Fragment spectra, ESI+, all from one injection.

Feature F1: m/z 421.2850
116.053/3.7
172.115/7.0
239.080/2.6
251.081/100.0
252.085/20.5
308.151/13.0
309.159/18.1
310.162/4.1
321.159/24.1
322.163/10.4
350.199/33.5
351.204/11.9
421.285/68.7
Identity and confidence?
Ion C27H37N2O2+, likely [M+H]+ of C27H36N2O2; structure open. Elutes at 525 s.
Ranked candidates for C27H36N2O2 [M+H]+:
- 1-(2-ethylhexylamino)-4-(pentylamino)anthracene-9,10-dione, CCCCCNc1ccc(NCC(CC)CCCC)c2c1C(=O)c1ccccc1C2=O, p=10%
- CCCCCCCCNc1ccc(NCCCCC)c2c1C(=O)c1ccccc1C2=O (in silico), p=9%
- CCCCC(CC)CNc1ccc(NCCC(C)C)c2c1C(=O)c1ccccc1C2=O, p=9%
- none of these, p=72%
Annotated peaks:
- 251.081: C15H11N2O2+
- 308.151: C19H20N2O2+•
- 309.159: C19H21N2O2+
- 321.159: C20H21N2O2+
- 350.199: C22H26N2O2+•
- 421.285: precursor

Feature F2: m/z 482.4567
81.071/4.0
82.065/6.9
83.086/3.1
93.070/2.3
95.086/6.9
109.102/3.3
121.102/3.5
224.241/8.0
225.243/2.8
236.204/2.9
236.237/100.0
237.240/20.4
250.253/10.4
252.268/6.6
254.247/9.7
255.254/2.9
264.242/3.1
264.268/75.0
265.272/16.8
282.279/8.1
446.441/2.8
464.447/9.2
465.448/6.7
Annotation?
Level 3: Cer 30:1;O2 | C30H59NO3 | [M+H]+. Elutes at 530 s.
Annotated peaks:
- 81.071: C6H9+
- 82.065: C5H8N+
- 95.086: C7H11+
- 236.237: C16H30N+
- 250.253: C17H32N+
- 252.268: C17H34N+
- 254.247: C16H32NO+
- 264.268: C18H34N+
- 282.279: C18H36NO+
- 464.447: C30H58NO2+ (H2O lost)

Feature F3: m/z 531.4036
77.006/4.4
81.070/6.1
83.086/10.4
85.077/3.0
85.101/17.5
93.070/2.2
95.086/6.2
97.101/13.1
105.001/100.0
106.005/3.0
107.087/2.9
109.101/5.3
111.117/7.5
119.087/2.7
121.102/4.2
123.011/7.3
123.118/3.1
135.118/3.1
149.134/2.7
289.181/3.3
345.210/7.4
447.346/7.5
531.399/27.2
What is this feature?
Ion C30H59O5S+, likely [M+H]+ of C30H58O5S; structure open. Likely class: Carboxylic acids and derivatives. Elutes at 542 s.
Ranked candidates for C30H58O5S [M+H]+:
- Didodecyl 3,3'-sulphinylbispropionate, CCCCCCCCCCCCOC(=O)CC[S+]([O-])CCC(=O)OCCCCCCCCCCCC, p=30%
- CCCCCCCCCCCCOC(=O)CCSCCC(=O)OCCCCCCC(O)CCCCC, p=4%
- CCCCCCCCCCCCOC(=O)CCSCC(O)C(=O)OCCCCCCCCCCCC, p=3%
- CCCCCCCCCCCCOC(=O)CCSCCC(=O)OCCCCCCCCCCCCO (in silico), p=3%
- none of these, p=60%
Annotated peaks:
- 77.006: C2H5OS+
- 81.070: C6H9+
- 83.086: C6H11+
- 85.101: C6H13+
- 95.086: C7H11+
- 97.101: C7H13+
- 105.001: C3H5O2S+
- 109.101: C8H13+
- 111.117: C8H15+
- 123.011: C3H7O3S+
- 345.210: C18H33O4S+

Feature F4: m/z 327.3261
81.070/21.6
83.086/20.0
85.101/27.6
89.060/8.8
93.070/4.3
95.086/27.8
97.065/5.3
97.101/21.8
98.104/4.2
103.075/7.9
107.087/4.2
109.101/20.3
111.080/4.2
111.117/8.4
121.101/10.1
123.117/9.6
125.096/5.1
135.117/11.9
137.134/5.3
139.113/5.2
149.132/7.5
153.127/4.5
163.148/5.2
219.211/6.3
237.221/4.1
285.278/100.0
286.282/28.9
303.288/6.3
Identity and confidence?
Ion C21H43O2+, likely [M+H]+ of C21H42O2; structure open. Likely class: Fatty Acyls. Elutes at 552 s.
Ranked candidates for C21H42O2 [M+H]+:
- propan-2-yl octadecanoate, CCCCCCCCCCCCCCCCCC(=O)OC(C)C, p=18%
- propyl octadecanoate, CCCCCCCCCCCCCCCCCC(=O)OCCC, p=11%
- Heneicosanoic acid, CCCCCCCCCCCCCCCCCCCCC(=O)O, p=4%
- none of these, p=67%
Annotated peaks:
- 81.070: C6H9+
- 83.086: C6H11+
- 85.101: C6H13+
- 93.070: C7H9+
- 95.086: C7H11+
- 97.065: C6H9O+
- 97.101: C7H13+
- 103.075: C5H11O2+
- 109.101: C8H13+
- 111.080: C7H11O+
- 111.117: C8H15+
- 125.096: C8H13O+
- 149.132: C11H17+
- 153.127: C10H17O+
- 163.148: C12H19+
- 285.278: C18H37O2+ (C3H6 lost)

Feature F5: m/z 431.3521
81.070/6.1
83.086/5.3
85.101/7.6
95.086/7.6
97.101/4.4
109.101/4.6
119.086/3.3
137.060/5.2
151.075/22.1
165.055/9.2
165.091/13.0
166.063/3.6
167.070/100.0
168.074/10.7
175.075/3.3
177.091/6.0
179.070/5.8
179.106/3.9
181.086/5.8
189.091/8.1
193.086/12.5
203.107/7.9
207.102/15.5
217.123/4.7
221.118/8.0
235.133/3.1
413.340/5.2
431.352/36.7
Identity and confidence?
The ion is C28H47O3+. Elutes at 544 s.
Annotated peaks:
- 81.070: C6H9+
- 83.086: C6H11+
- 85.101: C6H13+
- 95.086: C7H11+
- 97.101: C7H13+
- 109.101: C8H13+
- 137.060: C8H9O2+
- 151.075: C9H11O2+
- 165.055: C9H9O3+
- 165.091: C10H13O2+
- 167.070: C9H11O3+
- 177.091: C11H13O2+
- 179.070: C10H11O3+
- 181.086: C10H13O3+
- 189.091: C12H13O2+
- 193.086: C11H13O3+
- 203.107: C13H15O2+
- 207.102: C12H15O3+
- 217.123: C14H17O2+
- 221.118: C13H17O3+
- 413.340: C28H45O2+ (H2O lost)
- 431.352: precursor

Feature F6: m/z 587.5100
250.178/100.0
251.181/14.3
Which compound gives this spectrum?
Unknown. Elutes at 522 s.

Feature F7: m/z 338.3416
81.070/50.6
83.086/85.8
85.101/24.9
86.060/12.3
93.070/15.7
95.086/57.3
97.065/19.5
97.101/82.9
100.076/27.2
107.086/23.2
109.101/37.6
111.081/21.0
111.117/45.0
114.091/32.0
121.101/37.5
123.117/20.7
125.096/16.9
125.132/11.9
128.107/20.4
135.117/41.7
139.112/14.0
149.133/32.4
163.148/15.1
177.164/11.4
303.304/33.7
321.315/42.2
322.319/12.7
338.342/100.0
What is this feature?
The ion is C22H44NO+. Likely class: Fatty Acyls. Elutes at 511 s.
Annotated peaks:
- 81.070: C6H9+
- 83.086: C6H11+
- 85.101: C6H13+
- 86.060: C4H8NO+
- 93.070: C7H9+
- 95.086: C7H11+
- 97.065: C6H9O+
- 97.101: C7H13+
- 100.076: C5H10NO+
- 107.086: C8H11+
- 109.101: C8H13+
- 111.081: C7H11O+
- 111.117: C8H15+
- 114.091: C6H12NO+
- 125.096: C8H13O+
- 125.132: C9H17+
- 128.107: C7H14NO+
- 139.112: C9H15O+
- 149.133: C11H17+
- 163.148: C12H19+
- 177.164: C13H21+
- 303.304: C22H39+ (H2O + NH3 lost)
- 321.315: C22H41O+ (NH3 lost)
- 338.342: precursor

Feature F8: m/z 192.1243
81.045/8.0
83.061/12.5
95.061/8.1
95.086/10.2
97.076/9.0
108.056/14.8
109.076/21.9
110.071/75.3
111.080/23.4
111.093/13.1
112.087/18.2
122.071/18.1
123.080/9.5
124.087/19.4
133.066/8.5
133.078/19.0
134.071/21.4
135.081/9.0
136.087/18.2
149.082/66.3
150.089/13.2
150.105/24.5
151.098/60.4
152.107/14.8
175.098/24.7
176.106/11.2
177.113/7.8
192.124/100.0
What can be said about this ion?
The ion is C9H14N5+. Elutes at 511 s.
Annotated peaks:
- 81.045: C4H5N2+
- 83.061: C4H7N2+
- 95.061: C5H7N2+ (C4H7N3 lost)
- 97.076: C5H9N2+ (C4H5N3 lost)
- 108.056: C5H6N3+ (C4H8N2 lost)
- 109.076: C6H9N2+ (C3H5N3 lost)
- 110.071: C5H8N3+ (C4H6N2 lost)
- 112.087: C5H10N3+ (C4H4N2 lost)
- 122.071: C6H8N3+ (C3H6N2 lost)
- 123.080: C6H9N3+•
- 124.087: C6H10N3+ (C3H4N2 lost)
- 134.071: C7H8N3+ (C2H6N2 lost)
- 136.087: C7H10N3+ (C2H4N2 lost)
- 149.082: C7H9N4+ (C2H5N lost)
- 150.089: C7H10N4+•
- 151.098: C7H11N4+ (C2H3N lost)
- 175.098: C9H11N4+ (NH3 lost)
- 176.106: C9H12N4+•
- 192.124: precursor

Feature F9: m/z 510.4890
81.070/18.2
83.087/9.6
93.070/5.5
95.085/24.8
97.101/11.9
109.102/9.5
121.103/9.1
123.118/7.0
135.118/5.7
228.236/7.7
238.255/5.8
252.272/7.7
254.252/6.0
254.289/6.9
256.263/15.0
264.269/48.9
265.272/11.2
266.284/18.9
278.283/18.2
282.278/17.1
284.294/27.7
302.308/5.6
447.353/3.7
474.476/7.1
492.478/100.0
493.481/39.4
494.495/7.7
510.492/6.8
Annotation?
Level 3: Cer 32:1;O2 | C32H63NO3 | [M+H]+. Elutes at 551 s.
Annotated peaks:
- 81.070: C6H9+
- 83.087: C6H11+
- 93.070: C7H9+
- 95.085: C7H11+
- 97.101: C7H13+
- 256.263: C16H34NO+
- 264.269: C18H34N+
- 266.284: C18H36N+
- 278.283: C19H36N+
- 282.278: C18H36NO+
- 284.294: C18H38NO+
- 492.478: C32H62NO2+ (H2O lost)
- 510.492: precursor

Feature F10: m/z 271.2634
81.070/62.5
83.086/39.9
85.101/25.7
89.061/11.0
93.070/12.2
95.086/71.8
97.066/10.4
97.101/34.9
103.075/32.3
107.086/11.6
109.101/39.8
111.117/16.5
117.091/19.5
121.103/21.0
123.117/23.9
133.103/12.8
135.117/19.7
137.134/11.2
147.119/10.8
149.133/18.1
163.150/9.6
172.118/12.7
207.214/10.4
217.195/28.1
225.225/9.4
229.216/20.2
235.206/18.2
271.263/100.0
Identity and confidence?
Ion C17H35O2+, likely [M+H]+ of C17H34O2; structure open. Likely class: Fatty Acyls. Elutes at 512 s.
Annotated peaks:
- 81.070: C6H9+
- 83.086: C6H11+
- 85.101: C6H13+
- 93.070: C7H9+
- 95.086: C7H11+
- 97.066: C6H9O+
- 97.101: C7H13+
- 103.075: C5H11O2+
- 107.086: C8H11+
- 109.101: C8H13+
- 111.117: C8H15+
- 117.091: C6H13O2+
- 149.133: C11H17+
- 229.216: C14H29O2+ (C3H6 lost)
- 271.263: precursor

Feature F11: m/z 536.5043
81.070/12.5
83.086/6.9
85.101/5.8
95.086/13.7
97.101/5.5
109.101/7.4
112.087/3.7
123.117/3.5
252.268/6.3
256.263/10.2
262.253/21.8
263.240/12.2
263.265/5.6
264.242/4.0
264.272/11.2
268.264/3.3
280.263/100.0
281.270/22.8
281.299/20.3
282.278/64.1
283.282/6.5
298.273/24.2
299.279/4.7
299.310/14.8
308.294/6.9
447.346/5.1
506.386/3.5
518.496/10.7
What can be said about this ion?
The ion is C34H66NO3+. Elutes at 540 s.
Annotated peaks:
- 81.070: C6H9+
- 83.086: C6H11+
- 85.101: C6H13+
- 95.086: C7H11+
- 97.101: C7H13+
- 109.101: C8H13+
- 252.268: C17H34N+
- 256.263: C16H34NO+
- 262.253: C18H32N+
- 280.263: C18H34NO+
- 282.278: C18H36NO+
- 298.273: C18H36NO2+
- 308.294: C20H38NO+
- 518.496: C34H64NO2+ (H2O lost)

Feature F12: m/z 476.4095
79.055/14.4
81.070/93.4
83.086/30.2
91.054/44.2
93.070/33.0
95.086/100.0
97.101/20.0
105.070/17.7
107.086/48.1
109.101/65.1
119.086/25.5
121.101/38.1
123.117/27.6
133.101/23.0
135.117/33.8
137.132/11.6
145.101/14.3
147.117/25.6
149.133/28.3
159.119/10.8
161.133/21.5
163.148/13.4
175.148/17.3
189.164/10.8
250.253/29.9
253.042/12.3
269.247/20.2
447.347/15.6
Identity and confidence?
The ion is C30H54NO3+. Elutes at 523 s.
Annotated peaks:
- 79.055: C6H7+
- 81.070: C6H9+
- 83.086: C6H11+
- 91.054: C7H7+
- 93.070: C7H9+
- 95.086: C7H11+
- 97.101: C7H13+
- 105.070: C8H9+
- 107.086: C8H11+
- 109.101: C8H13+
- 119.086: C9H11+
- 133.101: C10H13+
- 137.132: C10H17+
- 145.101: C11H13+
- 147.117: C11H15+
- 149.133: C11H17+
- 161.133: C12H17+
- 163.148: C12H19+
- 175.148: C13H19+
- 189.164: C14H21+
- 250.253: C17H32N+
- 269.247: C17H33O2+

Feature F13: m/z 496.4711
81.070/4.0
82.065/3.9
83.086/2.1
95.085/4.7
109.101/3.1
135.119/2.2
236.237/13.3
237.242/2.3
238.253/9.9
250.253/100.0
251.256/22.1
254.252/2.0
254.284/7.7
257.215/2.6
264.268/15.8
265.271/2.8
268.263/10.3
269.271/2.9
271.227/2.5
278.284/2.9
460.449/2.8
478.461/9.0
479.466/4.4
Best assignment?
Ion C31H62NO3+, likely [M+H]+ of C31H61NO3; structure open. Elutes at 545 s.
Annotated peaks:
- 95.085: C7H11+
- 236.237: C16H30N+
- 238.253: C16H32N+
- 250.253: C17H32N+
- 254.284: C17H36N+
- 264.268: C18H34N+
- 268.263: C17H34NO+
- 478.461: C31H60NO2+ (H2O lost)

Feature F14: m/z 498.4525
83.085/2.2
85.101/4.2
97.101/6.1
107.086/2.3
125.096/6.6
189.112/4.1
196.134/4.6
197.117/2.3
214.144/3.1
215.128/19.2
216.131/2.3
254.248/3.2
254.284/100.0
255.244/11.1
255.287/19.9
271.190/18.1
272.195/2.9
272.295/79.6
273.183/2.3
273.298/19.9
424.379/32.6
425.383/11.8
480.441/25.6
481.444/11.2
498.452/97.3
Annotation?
The ion is C30H60NO4+. Likely class: Fatty Acyls. Elutes at 519 s.
Annotated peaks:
- 85.101: C6H13+
- 97.101: C7H13+
- 125.096: C8H13O+
- 189.112: C9H17O4+
- 196.134: C11H18NO2+
- 215.128: C11H19O4+
- 254.284: C17H36N+
- 271.190: C15H27O4+
- 272.295: C17H38NO+
- 424.379: C26H50NO3+ (C4H10O lost)
- 480.441: C30H58NO3+ (H2O lost)
- 498.452: precursor

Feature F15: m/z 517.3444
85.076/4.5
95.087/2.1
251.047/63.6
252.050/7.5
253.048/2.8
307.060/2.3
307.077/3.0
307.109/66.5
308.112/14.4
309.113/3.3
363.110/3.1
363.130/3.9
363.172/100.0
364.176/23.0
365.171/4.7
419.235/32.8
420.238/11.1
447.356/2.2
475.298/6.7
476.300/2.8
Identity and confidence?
Ion C31H50O4P+, likely [M+H]+ of C31H49O4P; structure open. Likely class: Organic phosphoric acids and derivatives. Elutes at 525 s.
Ranked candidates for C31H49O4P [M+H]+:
- CC(C)OP(=O)(Oc1ccc(C(C)(C)C)cc1C(C)(C)C)Oc1ccc(C(C)(C)C)cc1C(C)(C)C (in silico), p=14%
- CCCOP(=O)(Oc1ccc(C(C)(C)C)cc1C(C)(C)C)Oc1ccc(C(C)(C)C)cc1C(C)(C)C (in silico), p=6%
- none of these, p=80%
Annotated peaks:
- 251.047: C12H12O4P+
- 307.109: C16H20O4P+
- 363.172: C20H28O4P+
- 419.235: C24H36O4P+ (C7H14 lost)
- 475.298: C28H44O4P+ (C3H6 lost)

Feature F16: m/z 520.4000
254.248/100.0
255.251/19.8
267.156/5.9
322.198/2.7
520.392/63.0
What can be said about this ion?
Not annotated. Elutes at 512 s.

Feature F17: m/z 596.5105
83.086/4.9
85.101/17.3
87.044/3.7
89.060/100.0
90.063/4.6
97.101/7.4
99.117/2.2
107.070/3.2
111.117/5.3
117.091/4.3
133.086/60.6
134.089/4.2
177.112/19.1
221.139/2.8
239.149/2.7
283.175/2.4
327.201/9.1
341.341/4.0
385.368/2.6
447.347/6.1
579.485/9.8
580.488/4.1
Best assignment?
Ion C32H70NO8+, likely [M+NH4]+ of C32H66O8; structure open. Likely class: Organooxygen compounds. Elutes at 514 s.
Ranked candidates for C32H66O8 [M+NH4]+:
- CCCCCCCCCCCCCCCCCCOCCOCCOCCOCCOCCOCCOCCO, p=51%
- none of these, p=49%
Annotated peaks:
- 83.086: C6H11+
- 85.101: C6H13+
- 97.101: C7H13+
- 111.117: C8H15+
- 117.091: C6H13O2+
- 327.201: C14H31O8+
- 579.485: C32H67O8+ (NH3 lost)

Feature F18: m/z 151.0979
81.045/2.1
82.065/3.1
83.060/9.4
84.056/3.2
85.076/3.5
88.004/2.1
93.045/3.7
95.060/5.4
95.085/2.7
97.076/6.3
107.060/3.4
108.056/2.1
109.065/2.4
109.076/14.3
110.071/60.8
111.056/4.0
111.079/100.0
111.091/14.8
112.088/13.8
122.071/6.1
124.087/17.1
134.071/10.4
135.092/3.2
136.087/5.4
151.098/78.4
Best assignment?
The ion is C7H11N4+. Elutes at 541 s.
Annotated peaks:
- 83.060: C4H7N2+ (C3H4N2 lost)
- 95.060: C5H7N2+ (C2H4N2 lost)
- 97.076: C5H9N2+ (C2H2N2 lost)
- 109.076: C6H9N2+ (CH2N2 lost)
- 110.071: C5H8N3+ (C2H3N lost)
- 111.091: C6H11N2+ (CN2 lost)
- 112.088: C5H10N3+ (C2HN lost)
- 122.071: C6H8N3+ (CH3N lost)
- 124.087: C6H10N3+ (HCN lost)
- 134.071: C7H8N3+ (NH3 lost)
- 151.098: precursor

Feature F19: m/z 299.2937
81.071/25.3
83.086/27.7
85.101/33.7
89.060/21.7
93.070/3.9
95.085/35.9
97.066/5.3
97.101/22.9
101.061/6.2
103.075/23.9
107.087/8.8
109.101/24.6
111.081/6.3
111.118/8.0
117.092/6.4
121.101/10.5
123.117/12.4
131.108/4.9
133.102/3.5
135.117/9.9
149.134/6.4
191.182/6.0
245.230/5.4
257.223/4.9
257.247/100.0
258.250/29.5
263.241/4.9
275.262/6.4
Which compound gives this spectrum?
The ion is C19H39O2+. Likely class: Fatty Acyls. Elutes at 532 s.
Ranked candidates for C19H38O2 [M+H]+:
- Methyl stearate, CCCCCCCCCCCCCCCCCC(=O)OC, p=25%
- Isopropyl palmitate, CCCCCCCCCCCCCCCC(=O)OC(C)C, p=25%
- Propyl palmitate, CCCCCCCCCCCCCCCC(=O)OCCC, p=12%
- none of these, p=38%
Annotated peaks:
- 81.071: C6H9+
- 83.086: C6H11+
- 85.101: C6H13+
- 95.085: C7H11+
- 97.066: C6H9O+
- 97.101: C7H13+
- 103.075: C5H11O2+
- 109.101: C8H13+
- 111.081: C7H11O+
- 257.247: C16H33O2+ (C3H6 lost)

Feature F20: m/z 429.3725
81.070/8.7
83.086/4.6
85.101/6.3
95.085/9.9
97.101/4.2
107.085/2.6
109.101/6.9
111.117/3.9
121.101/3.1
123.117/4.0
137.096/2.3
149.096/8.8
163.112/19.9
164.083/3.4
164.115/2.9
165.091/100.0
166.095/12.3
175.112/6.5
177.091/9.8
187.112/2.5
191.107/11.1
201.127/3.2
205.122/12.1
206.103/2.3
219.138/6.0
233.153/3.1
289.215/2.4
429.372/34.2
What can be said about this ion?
The ion is C29H49O2+. Likely class: Prenol lipids. Elutes at 540 s.
Annotated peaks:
- 81.070: C6H9+
- 83.086: C6H11+
- 85.101: C6H13+
- 95.085: C7H11+
- 97.101: C7H13+
- 109.101: C8H13+
- 149.096: C10H13O+
- 163.112: C11H15O+
- 165.091: C10H13O2+
- 175.112: C12H15O+
- 177.091: C11H13O2+
- 191.107: C12H15O2+
- 205.122: C13H17O2+
- 219.138: C14H19O2+
- 429.372: precursor

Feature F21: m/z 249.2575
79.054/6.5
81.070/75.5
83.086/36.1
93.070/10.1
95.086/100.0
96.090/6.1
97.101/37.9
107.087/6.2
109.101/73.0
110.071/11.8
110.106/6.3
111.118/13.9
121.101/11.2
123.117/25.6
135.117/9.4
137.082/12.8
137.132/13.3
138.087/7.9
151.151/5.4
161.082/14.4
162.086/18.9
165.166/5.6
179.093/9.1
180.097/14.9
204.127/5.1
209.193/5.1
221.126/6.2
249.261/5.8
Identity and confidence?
The ion is C18H33+. Another ion of the same compound would help confirm this. Elutes at 552 s.
Annotated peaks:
- 79.054: C6H7+
- 81.070: C6H9+
- 83.086: C6H11+
- 93.070: C7H9+
- 95.086: C7H11+
- 97.101: C7H13+
- 109.101: C8H13+
- 137.132: C10H17+

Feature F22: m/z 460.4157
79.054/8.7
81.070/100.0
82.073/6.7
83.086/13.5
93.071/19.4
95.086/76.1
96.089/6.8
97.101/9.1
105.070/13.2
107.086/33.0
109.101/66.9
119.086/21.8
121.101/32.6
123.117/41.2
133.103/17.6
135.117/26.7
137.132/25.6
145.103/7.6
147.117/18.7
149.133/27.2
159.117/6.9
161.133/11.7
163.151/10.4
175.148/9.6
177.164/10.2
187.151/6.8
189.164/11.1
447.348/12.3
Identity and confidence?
Ion C30H54NO2+, likely [M+NH4]+ of C30H50O2; structure open. Likely class: Prenol lipids. Elutes at 520 s.
Ranked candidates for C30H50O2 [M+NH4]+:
- diepoxysqualene, CC(=CCCC=C(C)CCC=C(C)CCC1OC1(C)C)CCC=C(C)CCC1OC1(C)C, p=20%
- CC(=CCCC=C(C)CCC1OC1(C)C)CCC=C(C)CCC=C(C)CCC1OC1(C)C, p=3%
- none of these, p=77%
Annotated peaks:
- 79.054: C6H7+
- 81.070: C6H9+
- 83.086: C6H11+
- 95.086: C7H11+
- 97.101: C7H13+
- 105.070: C8H9+
- 107.086: C8H11+
- 109.101: C8H13+
- 119.086: C9H11+
- 137.132: C10H17+
- 147.117: C11H15+
- 149.133: C11H17+
- 159.117: C12H15+
- 161.133: C12H17+
- 175.148: C13H19+
- 177.164: C13H21+
- 189.164: C14H21+

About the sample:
Organisms in the study include: Homo sapiens, Propionibacterium acnes
Acquired on: Q Exactive
Study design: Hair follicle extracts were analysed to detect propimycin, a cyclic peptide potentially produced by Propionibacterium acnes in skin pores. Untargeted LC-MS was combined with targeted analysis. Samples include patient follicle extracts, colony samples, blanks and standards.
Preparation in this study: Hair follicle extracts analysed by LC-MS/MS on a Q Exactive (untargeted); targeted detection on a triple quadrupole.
Data set: hair follicles propimycin detection
MassIVE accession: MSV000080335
